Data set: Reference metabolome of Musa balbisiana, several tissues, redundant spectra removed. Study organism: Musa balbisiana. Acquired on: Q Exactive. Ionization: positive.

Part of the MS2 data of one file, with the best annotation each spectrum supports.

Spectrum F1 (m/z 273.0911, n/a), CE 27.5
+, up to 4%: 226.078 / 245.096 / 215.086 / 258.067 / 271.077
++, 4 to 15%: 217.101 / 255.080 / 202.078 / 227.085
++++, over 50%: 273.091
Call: Ion C19H13O2+, likely [M+H]+ of C19H12O2; structure open. Confidence 0.91.
Chance of each structure for C19H12O2 [M+H]+: Anigorufone, O=C1C(O)=Cc2cccc3ccc(-c4ccccc4)c1c23, p=0.30; 2-(naphthalen-1-ylmethylidene)-1-benzofuran-3-one, O=C1C(=Cc2cccc3ccccc23)Oc2ccccc21, p=0.04; 3-naphthalen-1-ylchromen-4-one, O=c1c(-c2cccc3ccccc23)coc2ccccc12, p=0.04; other, p=0.62
Annotated peaks: 202.078 C16H10+•; 215.086 C17H11+ (C2H2O2 lost); 217.101 C17H13+ (C2O2 lost); 226.078 C18H10+•; 227.085 C18H11+ (CH2O2 lost); 245.096 C18H13O+ (CO lost); 255.080 C19H11O+ (H2O lost); 258.067 C18H10O2+•; 273.091 precursor

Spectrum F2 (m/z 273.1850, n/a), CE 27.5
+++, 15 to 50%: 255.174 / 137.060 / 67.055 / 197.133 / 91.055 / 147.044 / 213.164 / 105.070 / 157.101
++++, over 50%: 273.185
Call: The ion is C18H25O2+. Confidence 0.99.
Annotated peaks: 67.055 C5H7+; 91.055 C7H7+ (C11H18O2 lost); 105.070 C8H9+ (C10H16O2 lost); 137.060 C8H9O2+ (C10H16 lost); 147.044 C9H7O2+ (C9H18 lost); 157.101 C12H13+ (C6H12O2 lost); 197.133 C15H17+ (C3H8O2 lost); 213.164 C16H21+ (C2H4O2 lost); 255.174 C18H23O+ (H2O lost); 273.185 precursor

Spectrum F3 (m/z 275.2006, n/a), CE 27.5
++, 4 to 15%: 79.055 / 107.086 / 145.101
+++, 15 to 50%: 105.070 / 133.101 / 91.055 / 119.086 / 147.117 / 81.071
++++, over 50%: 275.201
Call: The ion is C18H27O2+. Confidence 1.00.
Annotated peaks: 79.055 C6H7+ (C12H20O2 lost); 81.071 C6H9+ (C12H18O2 lost); 91.055 C7H7+ (C11H20O2 lost); 105.070 C8H9+ (C10H18O2 lost); 107.086 C8H11+ (C10H16O2 lost); 119.086 C9H11+ (C9H16O2 lost); 133.101 C10H13+ (C8H14O2 lost); 145.101 C11H13+ (C7H14O2 lost); 147.117 C11H15+ (C7H12O2 lost); 275.201 precursor

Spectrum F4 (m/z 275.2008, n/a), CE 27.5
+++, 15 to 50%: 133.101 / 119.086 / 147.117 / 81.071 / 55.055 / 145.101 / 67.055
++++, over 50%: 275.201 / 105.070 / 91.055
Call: The ion is C18H27O2+. Confidence 1.00.
Annotated peaks: 55.055 C4H7+; 67.055 C5H7+; 81.071 C6H9+ (C12H18O2 lost); 91.055 C7H7+ (C11H20O2 lost); 105.070 C8H9+ (C10H18O2 lost); 119.086 C9H11+ (C9H16O2 lost); 133.101 C10H13+ (C8H14O2 lost); 145.101 C11H13+ (C7H14O2 lost); 147.117 C11H15+ (C7H12O2 lost); 275.201 precursor

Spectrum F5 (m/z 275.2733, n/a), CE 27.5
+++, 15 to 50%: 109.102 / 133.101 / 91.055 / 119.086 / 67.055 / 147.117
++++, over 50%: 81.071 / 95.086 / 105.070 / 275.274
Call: The ion is best explained as C20H35+.
Annotated peaks: 67.055 C5H7+; 81.071 C6H9+ (C14H26 lost); 91.055 C7H7+ (C13H28 lost); 95.086 C7H11+ (C13H24 lost); 105.070 C8H9+ (C12H26 lost); 109.102 C8H13+ (C12H22 lost); 119.086 C9H11+ (C11H24 lost); 133.101 C10H13+ (C10H22 lost); 147.117 C11H15+ (C9H20 lost); 275.274 precursor

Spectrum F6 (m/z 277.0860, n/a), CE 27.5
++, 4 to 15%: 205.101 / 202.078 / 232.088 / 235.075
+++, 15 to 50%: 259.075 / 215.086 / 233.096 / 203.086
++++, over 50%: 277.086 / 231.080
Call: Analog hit: a known compound | C=C1COc2c1c(O)c(O)c1c2ccc2c(C)cccc21 | [M+H]+ | delta -2.0157 | -H2. Likely C18H12O3, observed as [M+H]+. The formula is firmer than the structure.
Annotated peaks: 202.078 C16H10+•; 203.086 C16H11+ (C2H2O3 lost); 205.101 C16H13+ (C2O3 lost); 215.086 C17H11+ (CH2O3 lost); 231.080 C17H11O+ (CH2O2 lost); 232.088 C17H12O+•; 233.096 C17H13O+ (CO2 lost); 235.075 C16H11O2+ (C2H2O lost); 259.075 C18H11O2+ (H2O lost); 277.086 precursor

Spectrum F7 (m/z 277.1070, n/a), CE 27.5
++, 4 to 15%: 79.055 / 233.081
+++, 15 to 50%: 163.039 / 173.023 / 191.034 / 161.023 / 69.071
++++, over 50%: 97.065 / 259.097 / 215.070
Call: The ion is C15H17O5+. Confidence 0.96.
Annotated peaks: 69.071 C5H9+; 79.055 C6H7+ (C9H10O5 lost); 97.065 C6H9O+ (C9H8O4 lost); 161.023 C9H5O3+ (C6H12O2 lost); 163.039 C9H7O3+ (C6H10O2 lost); 191.034 C10H7O4+ (C5H10O lost); 215.070 C13H11O3+ (C2H6O2 lost); 233.081 C13H13O4+ (C2H4O lost); 259.097 C15H15O4+ (H2O lost)

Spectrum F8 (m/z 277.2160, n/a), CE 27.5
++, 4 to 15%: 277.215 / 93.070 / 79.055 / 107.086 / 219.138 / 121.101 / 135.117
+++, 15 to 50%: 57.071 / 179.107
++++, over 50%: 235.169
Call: The ion is C18H29O2+. Confidence 1.00.
Annotated peaks: 57.071 C4H9+; 79.055 C6H7+ (C12H22O2 lost); 93.070 C7H9+ (C11H20O2 lost); 107.086 C8H11+ (C10H18O2 lost); 121.101 C9H13+ (C9H16O2 lost); 135.117 C10H15+ (C8H14O2 lost); 179.107 C11H15O2+ (C7H14 lost); 219.138 C14H19O2+ (C4H10 lost); 235.169 C15H23O2+ (C3H6 lost); 277.215 precursor

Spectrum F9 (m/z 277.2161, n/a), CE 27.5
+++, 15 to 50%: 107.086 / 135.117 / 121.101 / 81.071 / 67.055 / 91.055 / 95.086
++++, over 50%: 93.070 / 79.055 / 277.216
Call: FA 18:3;O, C18H30O3, [M+H-H2O]+ (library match).
Annotated peaks: 67.055 C5H7+; 79.055 C6H7+ (C12H22O2 lost); 81.071 C6H9+ (C12H20O2 lost); 91.055 C7H7+ (C11H22O2 lost); 93.070 C7H9+ (C11H20O2 lost); 95.086 C7H11+ (C11H18O2 lost); 107.086 C8H11+ (C10H18O2 lost); 121.101 C9H13+ (C9H16O2 lost); 135.117 C10H15+ (C8H14O2 lost); 277.216 precursor

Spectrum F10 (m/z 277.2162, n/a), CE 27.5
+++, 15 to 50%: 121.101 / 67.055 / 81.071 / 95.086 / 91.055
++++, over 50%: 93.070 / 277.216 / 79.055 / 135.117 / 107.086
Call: [M+H-H2O]+ of FA 18:3;O, C18H30O3; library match, given at the level the spectrum supports.
Annotated peaks: 67.055 C5H7+; 79.055 C6H7+ (C12H22O2 lost); 81.071 C6H9+ (C12H20O2 lost); 91.055 C7H7+ (C11H22O2 lost); 93.070 C7H9+ (C11H20O2 lost); 95.086 C7H11+ (C11H18O2 lost); 107.086 C8H11+ (C10H18O2 lost); 121.101 C9H13+ (C9H16O2 lost); 135.117 C10H15+ (C8H14O2 lost); 277.216 precursor

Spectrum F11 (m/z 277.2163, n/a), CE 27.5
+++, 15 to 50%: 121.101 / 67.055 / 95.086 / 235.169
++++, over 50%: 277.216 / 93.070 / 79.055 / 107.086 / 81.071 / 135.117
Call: The ion is C18H29O2+. Confidence 1.00.
Annotated peaks: 67.055 C5H7+; 79.055 C6H7+ (C12H22O2 lost); 81.071 C6H9+ (C12H20O2 lost); 93.070 C7H9+ (C11H20O2 lost); 95.086 C7H11+ (C11H18O2 lost); 107.086 C8H11+ (C10H18O2 lost); 121.101 C9H13+ (C9H16O2 lost); 135.117 C10H15+ (C8H14O2 lost); 235.169 C15H23O2+ (C3H6 lost); 277.216 precursor

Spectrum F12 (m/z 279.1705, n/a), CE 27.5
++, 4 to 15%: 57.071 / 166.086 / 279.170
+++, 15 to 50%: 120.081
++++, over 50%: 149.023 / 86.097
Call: Ion C15H23N2O3+, likely [M+H]+ of C15H22N2O3; structure open. Class: Carboxylic acids and derivatives. Confidence 0.96.
Chance of each structure for C15H22N2O3 [M+H]+: H-Ile-Phe, CCC(C)C(N)C(=O)NC(Cc1ccccc1)C(=O)O, p=0.17; H-Leu-Phe-OH, CC(C)CC(N)C(=O)NC(Cc1ccccc1)C(=O)O, p=0.06; other, p=0.77
Annotated peaks: 57.071 C4H9+; 86.097 C5H12N+ (C10H11NO3 lost); 120.081 C8H10N+ (C7H13NO3 lost); 149.023 C8H5O3+ (C7H18N2 lost); 166.086 C9H12NO2+ (C6H11NO lost); 279.170 precursor

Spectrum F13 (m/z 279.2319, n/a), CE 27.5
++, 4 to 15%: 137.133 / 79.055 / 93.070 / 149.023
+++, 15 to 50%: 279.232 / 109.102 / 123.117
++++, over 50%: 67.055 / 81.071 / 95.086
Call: The ion is C18H31O2+. Confidence 1.00.
Annotated peaks: 67.055 C5H7+; 79.055 C6H7+; 81.071 C6H9+ (C12H22O2 lost); 93.070 C7H9+ (C11H22O2 lost); 95.086 C7H11+ (C11H20O2 lost); 109.102 C8H13+ (C10H18O2 lost); 123.117 C9H15+ (C9H16O2 lost); 137.133 C10H17+ (C8H14O2 lost); 279.232 precursor

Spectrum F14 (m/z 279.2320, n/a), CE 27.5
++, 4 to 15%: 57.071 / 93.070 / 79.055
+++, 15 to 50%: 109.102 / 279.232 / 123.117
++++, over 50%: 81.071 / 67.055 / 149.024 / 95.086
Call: The ion is C18H31O2+. Confidence 1.00.
Annotated peaks: 57.071 C4H9+; 67.055 C5H7+; 79.055 C6H7+; 81.071 C6H9+ (C12H22O2 lost); 93.070 C7H9+ (C11H22O2 lost); 95.086 C7H11+ (C11H20O2 lost); 109.102 C8H13+ (C10H18O2 lost); 123.117 C9H15+ (C9H16O2 lost); 279.232 precursor

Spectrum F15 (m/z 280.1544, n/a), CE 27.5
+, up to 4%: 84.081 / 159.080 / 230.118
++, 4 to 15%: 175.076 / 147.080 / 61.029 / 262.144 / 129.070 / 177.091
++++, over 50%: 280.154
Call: The ion is C15H22NO4+. Confidence 1.00.
Annotated peaks: 61.029 C2H5O2+; 84.081 C5H10N+ (C10H12O4 lost); 129.070 C10H9+ (C5H13NO4 lost); 147.080 C10H11O+ (C5H11NO3 lost); 159.080 C11H11O+ (C4H11NO3 lost); 175.076 C11H11O2+ (C4H11NO2 lost); 177.091 C11H13O2+ (C4H9NO2 lost); 230.118 C14H16NO2+ (CH6O2 lost); 262.144 C15H20NO3+ (H2O lost); 280.154 precursor

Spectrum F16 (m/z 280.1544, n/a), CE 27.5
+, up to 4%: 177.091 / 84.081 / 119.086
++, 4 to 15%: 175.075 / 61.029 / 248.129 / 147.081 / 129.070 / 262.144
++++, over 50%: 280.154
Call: The ion is C15H22NO4+. Confidence 1.00.
Annotated peaks: 61.029 C2H5O2+; 84.081 C5H10N+ (C10H12O4 lost); 119.086 C9H11+ (C6H11NO4 lost); 129.070 C10H9+ (C5H13NO4 lost); 147.081 C10H11O+ (C5H11NO3 lost); 175.075 C11H11O2+ (C4H11NO2 lost); 177.091 C11H13O2+ (C4H9NO2 lost); 248.129 C14H18NO3+ (CH4O lost); 262.144 C15H20NO3+ (H2O lost); 280.154 precursor

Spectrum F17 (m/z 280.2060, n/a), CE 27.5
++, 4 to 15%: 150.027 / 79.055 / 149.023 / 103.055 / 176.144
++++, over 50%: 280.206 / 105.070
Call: The ion is C20H26N+. Confidence 0.99.
Annotated peaks: 79.055 C6H7+; 103.055 C8H7+ (C12H19N lost); 105.070 C8H9+ (C12H17N lost); 176.144 C12H18N+ (C8H8 lost); 280.206 precursor

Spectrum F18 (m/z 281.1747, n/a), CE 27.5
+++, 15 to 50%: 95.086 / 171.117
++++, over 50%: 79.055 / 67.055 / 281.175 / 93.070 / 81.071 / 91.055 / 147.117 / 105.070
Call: The ion is C16H25O4+. Confidence 1.00.
Annotated peaks: 67.055 C5H7+; 79.055 C6H7+; 81.071 C6H9+; 91.055 C7H7+ (C9H18O4 lost); 93.070 C7H9+ (C9H16O4 lost); 95.086 C7H11+ (C9H14O4 lost); 105.070 C8H9+ (C8H16O4 lost); 147.117 C11H15+ (C5H10O4 lost); 171.117 C13H15+ (C3H10O4 lost); 281.175 precursor

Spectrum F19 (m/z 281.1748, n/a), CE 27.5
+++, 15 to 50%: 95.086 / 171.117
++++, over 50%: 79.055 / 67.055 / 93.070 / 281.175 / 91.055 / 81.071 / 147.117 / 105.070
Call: The ion is C16H25O4+. Confidence 1.00.
Annotated peaks: 67.055 C5H7+; 79.055 C6H7+; 81.071 C6H9+; 91.055 C7H7+ (C9H18O4 lost); 93.070 C7H9+ (C9H16O4 lost); 95.086 C7H11+ (C9H14O4 lost); 105.070 C8H9+ (C8H16O4 lost); 147.117 C11H15+ (C5H10O4 lost); 171.117 C13H15+ (C3H10O4 lost); 281.175 precursor

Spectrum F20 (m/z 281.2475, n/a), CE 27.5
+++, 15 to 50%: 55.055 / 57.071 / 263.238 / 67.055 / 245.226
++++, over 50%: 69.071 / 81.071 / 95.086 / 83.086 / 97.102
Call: The ion is C18H33O2+. Confidence 1.00.
Annotated peaks: 55.055 C4H7+; 57.071 C4H9+; 67.055 C5H7+; 69.071 C5H9+; 81.071 C6H9+; 83.086 C6H11+ (C12H22O2 lost); 95.086 C7H11+ (C11H22O2 lost); 97.102 C7H13+ (C11H20O2 lost); 245.226 C18H29+ (2 H2O lost); 263.238 C18H31O+ (H2O lost)

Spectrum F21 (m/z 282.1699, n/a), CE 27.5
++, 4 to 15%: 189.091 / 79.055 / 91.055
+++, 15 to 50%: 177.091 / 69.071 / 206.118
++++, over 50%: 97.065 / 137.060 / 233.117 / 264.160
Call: The ion is C15H24NO4+. Confidence 0.99.
Annotated peaks: 69.071 C5H9+; 79.055 C6H7+; 91.055 C7H7+ (C8H17NO4 lost); 97.065 C6H9O+ (C9H15NO3 lost); 137.060 C8H9O2+ (C7H15NO2 lost); 177.091 C11H13O2+ (C4H11NO2 lost); 189.091 C12H13O2+ (C3H11NO2 lost); 206.118 C12H16NO2+ (C3H8O2 lost); 233.117 C14H17O3+ (CH7NO lost); 264.160 C15H22NO3+ (H2O lost)

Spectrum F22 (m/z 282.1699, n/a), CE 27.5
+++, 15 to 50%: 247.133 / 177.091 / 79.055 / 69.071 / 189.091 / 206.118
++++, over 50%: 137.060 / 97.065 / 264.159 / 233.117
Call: The ion is C15H24NO4+. Confidence 0.99.
Annotated peaks: 69.071 C5H9+; 79.055 C6H7+; 97.065 C6H9O+ (C9H15NO3 lost); 137.060 C8H9O2+ (C7H15NO2 lost); 177.091 C11H13O2+ (C4H11NO2 lost); 189.091 C12H13O2+ (C3H11NO2 lost); 206.118 C12H16NO2+ (C3H8O2 lost); 233.117 C14H17O3+ (CH7NO lost); 247.133 C15H19O3+ (H2O + NH3 lost); 264.159 C15H22NO3+ (H2O lost)

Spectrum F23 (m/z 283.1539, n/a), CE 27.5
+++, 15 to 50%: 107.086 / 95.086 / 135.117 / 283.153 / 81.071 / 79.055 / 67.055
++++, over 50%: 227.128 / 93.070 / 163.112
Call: Ion C15H23O5+, likely [M+H]+ of C15H22O5; structure open. Confidence 0.81.
Annotated peaks: 67.055 C5H7+; 79.055 C6H7+; 81.071 C6H9+; 93.070 C7H9+ (C8H14O5 lost); 95.086 C7H11+ (C8H12O5 lost); 107.086 C8H11+ (C7H12O5 lost); 135.117 C10H15+ (C5H8O5 lost); 163.112 C11H15O+ (C4H8O4 lost); 227.128 C12H19O4+ (C3H4O lost); 283.153 precursor

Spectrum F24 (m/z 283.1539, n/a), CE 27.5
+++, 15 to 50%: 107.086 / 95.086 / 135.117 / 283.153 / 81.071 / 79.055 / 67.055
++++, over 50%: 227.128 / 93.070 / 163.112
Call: Ion C15H23O5+, likely [M+H]+ of C15H22O5; structure open. Confidence 0.81.
Annotated peaks: 67.055 C5H7+; 79.055 C6H7+; 81.071 C6H9+; 93.070 C7H9+ (C8H14O5 lost); 95.086 C7H11+ (C8H12O5 lost); 107.086 C8H11+ (C7H12O5 lost); 135.117 C10H15+ (C5H8O5 lost); 163.112 C11H15O+ (C4H8O4 lost); 227.128 C12H19O4+ (C3H4O lost); 283.153 precursor

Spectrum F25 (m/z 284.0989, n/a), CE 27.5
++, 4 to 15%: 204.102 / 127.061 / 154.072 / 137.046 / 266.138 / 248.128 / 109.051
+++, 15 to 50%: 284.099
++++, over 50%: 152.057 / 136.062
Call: The ion is C10H14N5O5+. Confidence 0.99.
Annotated peaks: 109.051 C4H5N4+ (C6H9NO5 lost); 127.061 C4H7N4O+ (C6H7NO4 lost); 136.062 C5H6N5+ (C5H8O5 lost); 137.046 C5H5N4O+ (C5H9NO4 lost); 152.057 C5H6N5O+ (C5H8O4 lost); 284.099 precursor

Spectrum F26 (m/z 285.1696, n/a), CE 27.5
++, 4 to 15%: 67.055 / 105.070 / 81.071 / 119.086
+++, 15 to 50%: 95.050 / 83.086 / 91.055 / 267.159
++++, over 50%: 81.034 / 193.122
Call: Ion C15H25O5+, likely [M+H]+ of C15H24O5; structure open. Class: Fatty Acyls. Confidence 0.72.
Chance of each structure for C15H24O5 [M+H]+: O=C(CCCCCCCc1ccco1)OCC(O)CO (in silico), p=0.11; CCC=CCC1C(=O)CCC1CC(=O)OCC(O)CO, p=0.10; other, p=0.79
Annotated peaks: 67.055 C5H7+; 81.034 C5H5O+; 81.071 C6H9+; 83.086 C6H11+; 91.055 C7H7+ (C8H18O5 lost); 95.050 C6H7O+ (C9H18O4 lost); 105.070 C8H9+ (C7H16O5 lost); 119.086 C9H11+ (C6H14O5 lost); 193.122 C12H17O2+ (C3H8O3 lost); 267.159 C15H23O4+ (H2O lost)

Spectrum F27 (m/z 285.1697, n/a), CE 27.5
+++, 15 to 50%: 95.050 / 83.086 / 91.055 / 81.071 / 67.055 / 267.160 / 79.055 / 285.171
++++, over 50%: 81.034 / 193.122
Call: Ion C15H25O5+, likely [M+H]+ of C15H24O5; structure open. Confidence 0.72.
Chance of each structure for C15H24O5 [M+H]+: O=C(CCCCCCCc1ccco1)OCC(O)CO (in silico), p=0.11; CCC=CCC1C(=O)CCC1CC(=O)OCC(O)CO, p=0.10; other, p=0.79
Annotated peaks: 67.055 C5H7+; 79.055 C6H7+; 81.034 C5H5O+; 81.071 C6H9+; 83.086 C6H11+; 91.055 C7H7+ (C8H18O5 lost); 95.050 C6H7O+ (C9H18O4 lost); 193.122 C12H17O2+ (C3H8O3 lost); 267.160 C15H23O4+ (H2O lost); 285.171 precursor

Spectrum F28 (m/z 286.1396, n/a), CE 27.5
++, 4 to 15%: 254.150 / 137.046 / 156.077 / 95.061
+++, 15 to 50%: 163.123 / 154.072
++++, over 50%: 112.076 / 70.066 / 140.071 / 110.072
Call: Ion C12H20N3O5+, likely [M+H]+ of C12H19N3O5; structure open. Confidence 0.99.
Annotated peaks: 70.066 C4H8N+; 95.061 C5H7N2+ (C7H13NO5 lost); 110.072 C5H8N3+ (C7H12O5 lost); 112.076 C6H10NO+ (C6H10N2O4 lost); 140.071 C7H10NO2+ (C5H10N2O3 lost); 154.072 C4H12NO5+ (C8H8N2 lost); 163.123 C10H15N2+ (C2H5NO5 lost)

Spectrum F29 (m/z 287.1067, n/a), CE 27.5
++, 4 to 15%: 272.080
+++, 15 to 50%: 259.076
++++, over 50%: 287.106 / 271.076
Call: Ion formula probably C20H15O2+. Confidence 0.86.
Annotated peaks: 259.076 C18H11O2+ (C2H4 lost); 271.076 C19H11O2+ (CH4 lost); 287.106 precursor

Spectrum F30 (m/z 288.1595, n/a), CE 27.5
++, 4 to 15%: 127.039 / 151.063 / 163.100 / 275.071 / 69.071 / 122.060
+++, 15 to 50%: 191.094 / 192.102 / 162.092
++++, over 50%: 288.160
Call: Ion C17H22NO3+, likely [M+H]+ of C17H21NO3; structure open. Confidence 0.91.
Annotated peaks: 69.071 C5H9+; 122.060 C7H8NO+ (C10H14O2 lost); 127.039 C6H7O3+ (C11H15N lost); 151.063 C8H9NO2+•; 162.092 C10H12NO+ (C7H10O2 lost); 163.100 C10H13NO+•; 191.094 C11H13NO2+•; 192.102 C11H14NO2+ (C6H8O lost); 288.160 precursor
